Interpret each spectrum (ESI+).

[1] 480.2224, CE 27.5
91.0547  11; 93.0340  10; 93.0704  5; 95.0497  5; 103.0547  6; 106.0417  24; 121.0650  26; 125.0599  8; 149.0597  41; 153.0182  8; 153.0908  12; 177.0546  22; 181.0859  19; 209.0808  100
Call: Ion C24H34NO9+, likely [M+NH4]+ of C24H30O9; structure open. Confidence 0.93.
Annotated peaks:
  91.0547 C7H7+
  93.0340 C6H5O+
  93.0704 C7H9+
  95.0497 C6H7O+
  103.0547 C8H7+
  106.0417 C7H6O+•
  121.0650 C8H9O+
  125.0599 C7H9O2+
  149.0597 C9H9O2+
  153.0182 C7H5O4+
  153.0908 C9H13O2+
  177.0546 C10H9O3+
  181.0859 C10H13O3+
  209.0808 C11H13O4+

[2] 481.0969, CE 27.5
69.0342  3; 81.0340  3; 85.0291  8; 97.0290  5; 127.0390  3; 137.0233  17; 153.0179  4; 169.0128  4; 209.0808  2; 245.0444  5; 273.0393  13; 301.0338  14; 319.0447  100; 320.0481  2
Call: [M+H]+ of C21H20O13: Myricetin-3-O-galactoside, O=c1c(OC2OC(CO)C(O)C(O)C2O)c(-c2cc(O)c(O)c(O)c2)oc2cc(O)cc(O)c12, or an isomer much like it. Confidence 0.97.
Annotated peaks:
  85.0291 C4H5O2+
  97.0290 C5H5O2+
  137.0233 C7H5O3+
  153.0179 C7H5O4+
  169.0128 C7H5O5+
  245.0444 C13H9O5+
  273.0393 C14H9O6+
  301.0338 C15H9O7+
  319.0447 C15H11O8+
Chance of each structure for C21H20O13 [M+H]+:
  Myricetin-3-O-galactoside, O=c1c(OC2OC(CO)C(O)C(O)C2O)c(-c2cc(O)c(O)c(O)c2)oc2cc(O)cc(O)c12, p=0.43
  something else, p=0.57

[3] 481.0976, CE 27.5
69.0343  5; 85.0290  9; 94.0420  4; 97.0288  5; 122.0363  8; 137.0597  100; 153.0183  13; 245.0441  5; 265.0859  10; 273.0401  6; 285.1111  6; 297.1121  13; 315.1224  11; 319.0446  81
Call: [M+H]+ of C21H20O13: Myricetin-3-O-galactoside, O=c1c(OC2OC(CO)C(O)C(O)C2O)c(-c2cc(O)c(O)c(O)c2)oc2cc(O)cc(O)c12, or an isomer much like it. Confidence 0.93.
Annotated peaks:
  69.0343 C4H5O+
  85.0290 C4H5O2+
  97.0288 C5H5O2+
  137.0597 C8H9O2+
  153.0183 C7H5O4+
  245.0441 C13H9O5+
  265.0859 C17H13O3+
  273.0401 C14H9O6+
  297.1121 C18H17O4+
  315.1224 C18H19O5+
  319.0446 C15H11O8+
Chance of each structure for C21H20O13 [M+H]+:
  Myricetin-3-O-galactoside, O=c1c(OC2OC(CO)C(O)C(O)C2O)c(-c2cc(O)c(O)c(O)c2)oc2cc(O)cc(O)c12, p=0.20
  something else, p=0.80

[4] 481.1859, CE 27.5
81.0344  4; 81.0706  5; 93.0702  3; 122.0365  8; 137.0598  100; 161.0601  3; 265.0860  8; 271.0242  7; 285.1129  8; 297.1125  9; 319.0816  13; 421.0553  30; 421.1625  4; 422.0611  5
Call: Unassigned.

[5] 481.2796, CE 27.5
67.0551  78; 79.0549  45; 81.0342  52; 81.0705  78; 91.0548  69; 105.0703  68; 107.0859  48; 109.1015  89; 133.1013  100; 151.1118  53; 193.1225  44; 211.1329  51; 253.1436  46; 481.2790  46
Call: The ion is C26H41O8+. Confidence 0.92.
Annotated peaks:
  67.0551 C5H7+
  79.0549 C6H7+
  81.0342 C5H5O+
  81.0705 C6H9+
  91.0548 C7H7+
  105.0703 C8H9+
  107.0859 C8H11+
  109.1015 C8H13+
  133.1013 C10H13+
  151.1118 C10H15O+
  193.1225 C12H17O2+
  211.1329 C12H19O3+
  253.1436 C14H21O4+
  481.2790 C26H41O8+ (precursor)

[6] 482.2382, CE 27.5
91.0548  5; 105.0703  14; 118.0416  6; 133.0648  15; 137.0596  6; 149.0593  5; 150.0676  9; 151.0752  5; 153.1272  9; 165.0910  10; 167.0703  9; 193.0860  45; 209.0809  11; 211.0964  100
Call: Ion C24H36NO9+, likely [M+NH4]+ of C24H32O9; structure open. Confidence 0.96.
Annotated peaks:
  91.0548 C7H7+
  105.0703 C8H9+
  133.0648 C9H9O+
  137.0596 C8H9O2+
  149.0593 C9H9O2+
  151.0752 C9H11O2+
  153.1272 C10H17O+
  165.0910 C10H13O2+
  167.0703 C9H11O3+
  193.0860 C11H13O3+
  209.0809 C11H13O4+
  211.0964 C11H15O4+

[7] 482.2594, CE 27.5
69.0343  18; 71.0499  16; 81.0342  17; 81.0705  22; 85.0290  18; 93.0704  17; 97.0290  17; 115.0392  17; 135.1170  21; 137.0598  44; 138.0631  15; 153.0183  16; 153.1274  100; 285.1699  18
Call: Ion C21H40NO11+, likely [M+NH4]+ of C21H36O11; structure open. Confidence 0.95.
Annotated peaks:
  69.0343 C4H5O+
  71.0499 C4H7O+
  81.0342 C5H5O+
  81.0705 C6H9+
  85.0290 C4H5O2+
  93.0704 C7H9+
  97.0290 C5H5O2+
  115.0392 C5H7O3+
  135.1170 C10H15+
  137.0598 C8H9O2+
  153.0183 C7H5O4+
  153.1274 C10H17O+
  285.1699 C15H25O5+

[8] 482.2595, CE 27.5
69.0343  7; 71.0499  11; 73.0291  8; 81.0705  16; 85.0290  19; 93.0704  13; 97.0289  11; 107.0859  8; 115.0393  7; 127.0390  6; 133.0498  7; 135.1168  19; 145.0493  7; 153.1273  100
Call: Ion C21H40NO11+, likely [M+NH4]+ of C21H36O11; structure open. Confidence 0.99.
Annotated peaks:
  69.0343 C4H5O+
  71.0499 C4H7O+
  73.0291 C3H5O2+
  81.0705 C6H9+
  85.0290 C4H5O2+
  93.0704 C7H9+
  97.0289 C5H5O2+
  107.0859 C8H11+
  115.0393 C5H7O3+
  127.0390 C6H7O3+
  133.0498 C5H9O4+
  135.1168 C10H15+
  145.0493 C6H9O4+
  153.1273 C10H17O+

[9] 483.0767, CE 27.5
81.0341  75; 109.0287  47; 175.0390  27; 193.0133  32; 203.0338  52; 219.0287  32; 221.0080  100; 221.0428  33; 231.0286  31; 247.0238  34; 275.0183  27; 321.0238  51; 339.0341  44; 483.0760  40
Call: The ion is C20H19O14+. Confidence 0.99.
Annotated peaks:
  81.0341 C5H5O+
  109.0287 C6H5O2+
  175.0390 C10H7O3+
  193.0133 C9H5O5+
  203.0338 C11H7O4+
  219.0287 C11H7O5+
  231.0286 C12H7O5+
  247.0238 C12H7O6+
  275.0183 C13H7O7+
  321.0238 C14H9O9+
  339.0341 C14H11O10+
  483.0760 C20H19O14+ (precursor)

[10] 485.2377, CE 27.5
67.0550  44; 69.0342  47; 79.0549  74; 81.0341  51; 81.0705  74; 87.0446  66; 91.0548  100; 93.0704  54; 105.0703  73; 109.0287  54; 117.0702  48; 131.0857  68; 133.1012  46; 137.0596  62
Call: The ion is C24H37O10+. Confidence 0.93.
Annotated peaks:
  67.0550 C5H7+
  69.0342 C4H5O+
  79.0549 C6H7+
  81.0341 C5H5O+
  81.0705 C6H9+
  87.0446 C4H7O2+
  91.0548 C7H7+
  93.0704 C7H9+
  105.0703 C8H9+
  109.0287 C6H5O2+
  117.0702 C9H9+
  131.0857 C10H11+
  133.1012 C10H13+
  137.0596 C8H9O2+

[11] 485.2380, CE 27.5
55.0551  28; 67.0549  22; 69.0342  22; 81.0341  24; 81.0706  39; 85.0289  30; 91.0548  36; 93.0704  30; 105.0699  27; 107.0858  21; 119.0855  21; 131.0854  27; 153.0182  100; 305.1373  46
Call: The ion is C24H37O10+. Confidence 0.93.
Annotated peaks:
  55.0551 C4H7+
  67.0549 C5H7+
  69.0342 C4H5O+
  81.0341 C5H5O+
  81.0706 C6H9+
  85.0289 C4H5O2+
  91.0548 C7H7+
  93.0704 C7H9+
  105.0699 C8H9+
  107.0858 C8H11+
  119.0855 C9H11+
  131.0854 C10H11+
  153.0182 C7H5O4+

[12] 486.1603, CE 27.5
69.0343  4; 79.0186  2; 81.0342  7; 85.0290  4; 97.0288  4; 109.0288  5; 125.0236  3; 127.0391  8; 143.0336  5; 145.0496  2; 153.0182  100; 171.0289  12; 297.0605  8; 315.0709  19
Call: Ion C21H28NO12+, likely [M+NH4]+ of C21H24O12; structure open. Confidence 0.99.
Annotated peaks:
  81.0342 C5H5O+
  97.0288 C5H5O2+
  109.0288 C6H5O2+
  127.0391 C6H7O3+
  143.0336 C6H7O4+
  153.0182 C7H5O4+
  171.0289 C7H7O5+
  297.0605 C13H13O8+
  315.0709 C13H15O9+

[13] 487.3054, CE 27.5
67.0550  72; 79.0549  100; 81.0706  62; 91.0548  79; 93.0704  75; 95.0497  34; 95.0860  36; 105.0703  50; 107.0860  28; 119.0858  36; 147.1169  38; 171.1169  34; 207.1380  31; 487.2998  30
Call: The ion is C29H43O6+. Confidence 0.95.
Annotated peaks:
  67.0550 C5H7+
  79.0549 C6H7+
  81.0706 C6H9+
  91.0548 C7H7+
  93.0704 C7H9+
  95.0497 C6H7O+
  95.0860 C7H11+
  105.0703 C8H9+
  107.0860 C8H11+
  119.0858 C9H11+
  147.1169 C11H15+
  171.1169 C13H15+
  207.1380 C13H19O2+

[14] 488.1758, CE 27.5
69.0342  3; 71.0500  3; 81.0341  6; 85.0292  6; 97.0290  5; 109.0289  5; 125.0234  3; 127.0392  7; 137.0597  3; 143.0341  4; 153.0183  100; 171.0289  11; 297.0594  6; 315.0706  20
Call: Ion C21H30NO12+, likely [M+NH4]+ of C21H26O12; structure open. Likely class: Benzene and substituted derivatives. Confidence 0.99.
Annotated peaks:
  81.0341 C5H5O+
  85.0292 C4H5O2+
  97.0290 C5H5O2+
  109.0289 C6H5O2+
  127.0392 C6H7O3+
  143.0341 C6H7O4+
  153.0183 C7H5O4+
  171.0289 C7H7O5+
  315.0706 C13H15O9+

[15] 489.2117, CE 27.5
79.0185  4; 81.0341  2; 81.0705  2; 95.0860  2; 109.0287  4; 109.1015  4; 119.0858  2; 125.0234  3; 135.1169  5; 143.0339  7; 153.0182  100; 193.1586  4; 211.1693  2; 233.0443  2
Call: The ion is C26H33O9+. Confidence 0.96.
Annotated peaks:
  109.0287 C6H5O2+
  109.1015 C8H13+
  135.1169 C10H15+
  143.0339 C6H7O4+
  153.0182 C7H5O4+

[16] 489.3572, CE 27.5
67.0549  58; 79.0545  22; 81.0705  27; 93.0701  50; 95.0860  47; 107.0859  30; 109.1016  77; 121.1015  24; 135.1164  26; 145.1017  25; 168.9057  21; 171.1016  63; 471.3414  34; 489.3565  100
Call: The ion is C30H49O5+. Confidence 0.99.
Annotated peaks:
  67.0549 C5H7+
  79.0545 C6H7+
  81.0705 C6H9+
  93.0701 C7H9+
  95.0860 C7H11+
  107.0859 C8H11+
  109.1016 C8H13+
  121.1015 C9H13+
  135.1164 C10H15+
  145.1017 C11H13+
  171.1016 C9H15O3+
  489.3565 C30H49O5+ (precursor)

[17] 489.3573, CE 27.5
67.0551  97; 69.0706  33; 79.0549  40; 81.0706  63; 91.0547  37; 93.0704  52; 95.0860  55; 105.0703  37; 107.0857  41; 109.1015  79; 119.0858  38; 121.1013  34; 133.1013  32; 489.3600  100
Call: The ion is C30H49O5+. Confidence 1.00.
Annotated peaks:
  67.0551 C5H7+
  69.0706 C5H9+
  79.0549 C6H7+
  81.0706 C6H9+
  91.0547 C7H7+
  93.0704 C7H9+
  95.0860 C7H11+
  105.0703 C8H9+
  107.0857 C8H11+
  109.1015 C8H13+
  119.0858 C9H11+
  121.1013 C9H13+
  133.1013 C10H13+
  489.3600 C30H49O5+ (precursor)

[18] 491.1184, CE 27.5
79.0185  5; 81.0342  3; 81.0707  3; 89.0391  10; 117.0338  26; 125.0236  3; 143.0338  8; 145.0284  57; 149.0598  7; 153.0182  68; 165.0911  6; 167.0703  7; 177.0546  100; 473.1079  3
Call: The ion is C23H23O12+. Confidence 1.00.
Annotated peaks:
  79.0185 C5H3O+
  89.0391 C7H5+
  117.0338 C8H5O+
  143.0338 C6H7O4+
  145.0284 C9H5O2+
  149.0598 C9H9O2+
  153.0182 C7H5O4+
  165.0911 C10H13O2+
  167.0703 C9H11O3+
  177.0546 C10H9O3+

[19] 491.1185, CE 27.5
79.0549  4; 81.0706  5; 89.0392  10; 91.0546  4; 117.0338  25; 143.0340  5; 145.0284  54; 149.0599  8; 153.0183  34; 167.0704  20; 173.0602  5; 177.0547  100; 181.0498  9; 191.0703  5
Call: The ion is C23H23O12+. Confidence 1.00.
Annotated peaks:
  79.0549 C6H7+
  81.0706 C6H9+
  89.0392 C7H5+
  91.0546 C7H7+
  117.0338 C8H5O+
  143.0340 C6H7O4+
  145.0284 C9H5O2+
  149.0599 C9H9O2+
  153.0183 C7H5O4+
  167.0704 C9H11O3+
  173.0602 C11H9O2+
  177.0547 C10H9O3+
  181.0498 C9H9O4+
  191.0703 C11H11O3+

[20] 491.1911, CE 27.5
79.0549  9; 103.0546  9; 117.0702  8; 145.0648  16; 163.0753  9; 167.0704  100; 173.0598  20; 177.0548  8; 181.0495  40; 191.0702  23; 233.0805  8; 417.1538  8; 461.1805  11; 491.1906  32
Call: The ion is C25H31O10+. Confidence 0.96.
Annotated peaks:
  79.0549 C6H7+
  103.0546 C8H7+
  117.0702 C9H9+
  145.0648 C10H9O+
  163.0753 C10H11O2+
  167.0704 C9H11O3+
  173.0598 C11H9O2+
  177.0548 C10H9O3+
  181.0495 C9H9O4+
  191.0702 C11H11O3+
  233.0805 C13H13O4+
  417.1538 C22H25O8+ (C3H6O2 lost)
  461.1805 C24H29O9+ (CH2O lost)
  491.1906 C25H31O10+ (precursor)

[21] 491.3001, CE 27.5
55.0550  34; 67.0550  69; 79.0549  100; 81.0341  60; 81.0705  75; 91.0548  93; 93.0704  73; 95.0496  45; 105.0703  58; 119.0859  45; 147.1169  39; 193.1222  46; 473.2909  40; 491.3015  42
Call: The ion is C28H43O7+. Confidence 0.93.
Annotated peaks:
  55.0550 C4H7+
  67.0550 C5H7+
  79.0549 C6H7+
  81.0341 C5H5O+
  81.0705 C6H9+
  91.0548 C7H7+
  93.0704 C7H9+
  95.0496 C6H7O+
  105.0703 C8H9+
  119.0859 C9H11+
  147.1169 C11H15+
  193.1222 C12H17O2+
  473.2909 C28H41O6+ (H2O lost)
  491.3015 C28H43O7+ (precursor)

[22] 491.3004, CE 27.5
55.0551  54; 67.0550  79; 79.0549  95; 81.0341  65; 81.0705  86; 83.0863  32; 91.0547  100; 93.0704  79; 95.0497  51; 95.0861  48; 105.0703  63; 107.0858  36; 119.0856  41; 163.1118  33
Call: The ion is C28H43O7+. Confidence 0.93.
Annotated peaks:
  55.0551 C4H7+
  67.0550 C5H7+
  79.0549 C6H7+
  81.0341 C5H5O+
  81.0705 C6H9+
  83.0863 C6H11+
  91.0547 C7H7+
  93.0704 C7H9+
  95.0497 C6H7O+
  95.0861 C7H11+
  105.0703 C8H9+
  107.0858 C8H11+
  119.0856 C9H11+
  163.1118 C11H15O+

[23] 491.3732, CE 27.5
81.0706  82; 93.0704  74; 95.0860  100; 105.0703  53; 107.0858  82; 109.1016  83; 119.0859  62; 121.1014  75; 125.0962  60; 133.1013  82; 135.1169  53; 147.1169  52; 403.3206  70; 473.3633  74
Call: The ion is C30H51O5+. Confidence 1.00.
Annotated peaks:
  81.0706 C6H9+
  93.0704 C7H9+
  95.0860 C7H11+
  105.0703 C8H9+
  107.0858 C8H11+
  109.1016 C8H13+
  119.0859 C9H11+
  121.1014 C9H13+
  125.0962 C8H13O+
  133.1013 C10H13+
  135.1169 C10H15+
  147.1169 C11H15+
  403.3206 C26H43O3+ (C4H8O2 lost)
  473.3633 C30H49O4+ (H2O lost)

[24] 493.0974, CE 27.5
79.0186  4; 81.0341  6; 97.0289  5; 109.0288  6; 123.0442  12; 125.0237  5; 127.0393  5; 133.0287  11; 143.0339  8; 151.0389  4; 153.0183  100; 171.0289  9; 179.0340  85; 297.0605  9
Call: The ion is C22H21O13+. Confidence 1.00.
Annotated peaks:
  79.0186 C5H3O+
  81.0341 C5H5O+
  97.0289 C5H5O2+
  109.0288 C6H5O2+
  123.0442 C7H7O2+
  125.0237 C6H5O3+
  127.0393 C6H7O3+
  133.0287 C8H5O2+
  143.0339 C6H7O4+
  151.0389 C8H7O3+
  153.0183 C7H5O4+
  171.0289 C7H7O5+
  179.0340 C9H7O4+
  297.0605 C13H13O8+

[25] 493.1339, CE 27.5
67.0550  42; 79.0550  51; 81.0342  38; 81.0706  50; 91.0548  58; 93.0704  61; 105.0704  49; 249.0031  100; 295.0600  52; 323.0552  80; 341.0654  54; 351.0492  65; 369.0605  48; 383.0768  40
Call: The ion is C23H25O12+. Confidence 0.99.
Annotated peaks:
  67.0550 C5H7+
  79.0550 C6H7+
  81.0342 C5H5O+
  81.0706 C6H9+
  91.0548 C7H7+
  93.0704 C7H9+
  105.0704 C8H9+
  295.0600 C17H11O5+
  341.0654 C18H13O7+
  383.0768 C20H15O8+

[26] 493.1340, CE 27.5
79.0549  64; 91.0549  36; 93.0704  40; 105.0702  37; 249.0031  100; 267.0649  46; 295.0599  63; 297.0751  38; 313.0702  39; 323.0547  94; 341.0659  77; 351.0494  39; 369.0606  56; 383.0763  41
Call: The ion is C23H25O12+. Confidence 0.99.
Annotated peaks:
  79.0549 C6H7+
  91.0549 C7H7+
  93.0704 C7H9+
  105.0702 C8H9+
  267.0649 C16H11O4+
  295.0599 C17H11O5+
  297.0751 C17H13O5+
  313.0702 C17H13O6+
  341.0659 C18H13O7+
  383.0763 C20H15O8+

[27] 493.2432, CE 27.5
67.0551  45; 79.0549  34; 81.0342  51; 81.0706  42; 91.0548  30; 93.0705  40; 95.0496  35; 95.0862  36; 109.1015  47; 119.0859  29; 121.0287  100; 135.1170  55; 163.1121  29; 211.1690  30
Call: The ion is C26H37O9+. Confidence 0.94.
Annotated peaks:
  67.0551 C5H7+
  79.0549 C6H7+
  81.0342 C5H5O+
  81.0706 C6H9+
  91.0548 C7H7+
  93.0705 C7H9+
  95.0496 C6H7O+
  95.0862 C7H11+
  109.1015 C8H13+
  119.0859 C9H11+
  121.0287 C7H5O2+
  135.1170 C10H15+
  163.1121 C11H15O+
  211.1690 C13H23O2+

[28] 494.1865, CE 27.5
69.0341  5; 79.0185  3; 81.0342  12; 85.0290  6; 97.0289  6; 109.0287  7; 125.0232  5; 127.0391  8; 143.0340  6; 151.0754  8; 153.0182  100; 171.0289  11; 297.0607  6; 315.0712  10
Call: Ion C20H32NO13+, likely [M+NH4]+ of C20H28O13; structure open. Confidence 0.92.
Annotated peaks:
  69.0341 C4H5O+
  81.0342 C5H5O+
  85.0290 C4H5O2+
  97.0289 C5H5O2+
  109.0287 C6H5O2+
  125.0232 C6H5O3+
  127.0391 C6H7O3+
  143.0340 C6H7O4+
  151.0754 C9H11O2+
  153.0182 C7H5O4+
  171.0289 C7H7O5+
  315.0712 C13H15O9+

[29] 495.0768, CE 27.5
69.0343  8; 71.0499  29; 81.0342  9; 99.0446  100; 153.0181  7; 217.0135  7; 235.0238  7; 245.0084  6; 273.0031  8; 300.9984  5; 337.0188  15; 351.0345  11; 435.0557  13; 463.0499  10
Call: The ion is C21H19O14+. Confidence 0.96.
Annotated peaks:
  69.0343 C4H5O+
  71.0499 C4H7O+
  81.0342 C5H5O+
  99.0446 C5H7O2+
  153.0181 C7H5O4+
  235.0238 C11H7O6+
  337.0188 C14H9O10+
  351.0345 C15H11O10+
  435.0557 C19H15O12+ (C2H4O2 lost)
  463.0499 C20H15O13+ (CH4O lost)

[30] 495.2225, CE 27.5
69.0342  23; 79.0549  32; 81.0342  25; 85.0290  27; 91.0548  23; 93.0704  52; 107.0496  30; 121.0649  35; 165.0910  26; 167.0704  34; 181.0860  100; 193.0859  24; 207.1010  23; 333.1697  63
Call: The ion is C25H35O10+. Confidence 0.98.
Annotated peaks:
  69.0342 C4H5O+
  79.0549 C6H7+
  81.0342 C5H5O+
  85.0290 C4H5O2+
  91.0548 C7H7+
  93.0704 C7H9+
  107.0496 C7H7O+
  121.0649 C8H9O+
  165.0910 C10H13O2+
  167.0704 C9H11O3+
  181.0860 C10H13O3+
  193.0859 C11H13O3+
  207.1010 C12H15O3+
  333.1697 C19H25O5+

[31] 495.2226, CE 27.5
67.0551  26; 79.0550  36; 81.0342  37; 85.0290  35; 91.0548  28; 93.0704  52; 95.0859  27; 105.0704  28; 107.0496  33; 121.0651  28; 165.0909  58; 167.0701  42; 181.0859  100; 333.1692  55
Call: The ion is C25H35O10+. Confidence 0.98.
Annotated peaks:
  67.0551 C5H7+
  79.0550 C6H7+
  81.0342 C5H5O+
  85.0290 C4H5O2+
  91.0548 C7H7+
  93.0704 C7H9+
  95.0859 C7H11+
  105.0704 C8H9+
  107.0496 C7H7O+
  121.0651 C8H9O+
  165.0909 C10H13O2+
  167.0701 C9H11O3+
  181.0859 C10H13O3+
  333.1692 C19H25O5+

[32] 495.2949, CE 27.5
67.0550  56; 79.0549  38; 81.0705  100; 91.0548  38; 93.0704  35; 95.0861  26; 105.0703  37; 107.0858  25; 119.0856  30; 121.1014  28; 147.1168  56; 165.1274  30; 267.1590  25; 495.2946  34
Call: The ion is C27H43O8+. Confidence 0.95.
Annotated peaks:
  67.0550 C5H7+
  79.0549 C6H7+
  81.0705 C6H9+
  91.0548 C7H7+
  93.0704 C7H9+
  95.0861 C7H11+
  105.0703 C8H9+
  107.0858 C8H11+
  119.0856 C9H11+
  121.1014 C9H13+
  147.1168 C11H15+
  165.1274 C11H17O+
  267.1590 C15H23O4+
  495.2946 C27H43O8+ (precursor)

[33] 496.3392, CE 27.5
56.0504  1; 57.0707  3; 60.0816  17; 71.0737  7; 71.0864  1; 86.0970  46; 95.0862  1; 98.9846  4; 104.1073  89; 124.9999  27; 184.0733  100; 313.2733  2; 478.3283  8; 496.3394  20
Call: Fragments are those of a lysophosphatidylcholine. Mass fits LPC 16:0, C24H50NO7P, as [M+H]+.
Annotated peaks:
  60.0816 C3H10N+
  86.0970 C5H12N+
  98.9846 H4O4P+
  104.1073 C5H14NO+
  124.9999 C2H6O4P+
  184.0733 C5H15NO4P+
  478.3283 C24H49NO6P+ (H2O lost)
  496.3394 C24H51NO7P+ (precursor)

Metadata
Species named by the depositors: Triadica sebifera
Acquired on: Q Exactive
Data set: Reference metabolome of Triadica sebifera, several tissues, redundant spectra removed
